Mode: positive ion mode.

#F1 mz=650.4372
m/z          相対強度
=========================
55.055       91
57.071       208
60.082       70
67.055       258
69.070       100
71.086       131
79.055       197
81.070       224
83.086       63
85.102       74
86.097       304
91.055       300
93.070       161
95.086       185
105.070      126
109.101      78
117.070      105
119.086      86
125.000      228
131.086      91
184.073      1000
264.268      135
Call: Ion formula C33H65NO9P+; adduct and structure open. Class: Glycerophospholipids. (p = 0.92). Eluted at 3.5 min.
Peak assignments: 55.055 C4H7+; 57.071 C4H9+; 60.082 C3H10N+; 67.055 C5H7+; 69.070 C5H9+; 71.086 C5H11+; 79.055 C6H7+; 81.070 C6H9+; 83.086 C6H11+; 85.102 C6H13+; 86.097 C5H12N+; 91.055 C7H7+; 93.070 C7H9+; 95.086 C7H11+; 105.070 C8H9+; 109.101 C8H13+; 117.070 C9H9+; 119.086 C9H11+; 125.000 C2H6O4P+; 131.086 C10H11+; 184.073 C5H15NO4P+; 264.268 C18H34N+

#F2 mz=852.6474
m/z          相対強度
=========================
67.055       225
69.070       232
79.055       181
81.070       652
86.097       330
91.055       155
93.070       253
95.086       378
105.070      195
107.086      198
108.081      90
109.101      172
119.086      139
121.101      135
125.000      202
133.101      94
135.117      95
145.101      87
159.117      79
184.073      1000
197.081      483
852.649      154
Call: The ion is best explained as C49H91NO8P+. Eluted at 4.7 min.
Peak assignments: 67.055 C5H7+; 69.070 C5H9+; 79.055 C6H7+; 81.070 C6H9+; 86.097 C5H12N+; 91.055 C7H7+; 93.070 C7H9+; 95.086 C7H11+; 105.070 C8H9+; 107.086 C8H11+; 108.081 C7H10N+; 109.101 C8H13+; 119.086 C9H11+; 121.101 C9H13+; 125.000 C2H6O4P+; 133.101 C10H13+; 135.117 C10H15+; 145.101 C11H13+; 159.117 C12H15+; 184.073 C5H15NO4P+; 197.081 C10H13O4+; 852.649 precursor

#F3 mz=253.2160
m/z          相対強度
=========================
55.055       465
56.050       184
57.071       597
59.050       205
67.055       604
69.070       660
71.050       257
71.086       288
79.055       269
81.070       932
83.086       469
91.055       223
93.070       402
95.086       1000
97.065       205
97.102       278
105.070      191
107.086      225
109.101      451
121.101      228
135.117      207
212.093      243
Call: Ion formula C16H29O2+; adduct and structure open. (p = 1.00). Eluted at 5.0 min.
Peak assignments: 55.055 C4H7+; 57.071 C4H9+; 59.050 C3H7O+; 67.055 C5H7+; 69.070 C5H9+; 71.050 C4H7O+; 71.086 C5H11+; 79.055 C6H7+; 81.070 C6H9+; 83.086 C6H11+; 91.055 C7H7+; 93.070 C7H9+; 95.086 C7H11+; 97.065 C6H9O+; 97.102 C7H13+; 105.070 C8H9+; 107.086 C8H11+; 109.101 C8H13+; 121.101 C9H13+; 135.117 C10H15+

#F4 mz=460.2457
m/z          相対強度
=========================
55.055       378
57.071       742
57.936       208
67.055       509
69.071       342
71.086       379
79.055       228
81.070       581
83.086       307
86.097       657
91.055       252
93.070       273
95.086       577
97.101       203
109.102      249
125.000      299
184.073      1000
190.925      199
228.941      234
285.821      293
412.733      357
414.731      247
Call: Lipid: LPC 14:4 (C22H38NO7P, [M+H]+). Eluted at 5.7 min.
Peak assignments: 55.055 C4H7+; 57.071 C4H9+; 67.055 C5H7+; 69.071 C5H9+; 71.086 C5H11+; 79.055 C6H7+; 81.070 C6H9+; 83.086 C6H11+; 86.097 C5H12N+; 91.055 C7H7+; 93.070 C7H9+; 95.086 C7H11+; 97.101 C7H13+; 109.102 C8H13+; 125.000 C2H6O4P+; 184.073 C5H15NO4P+

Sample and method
Mass spectrometer: Q Exactive
Sample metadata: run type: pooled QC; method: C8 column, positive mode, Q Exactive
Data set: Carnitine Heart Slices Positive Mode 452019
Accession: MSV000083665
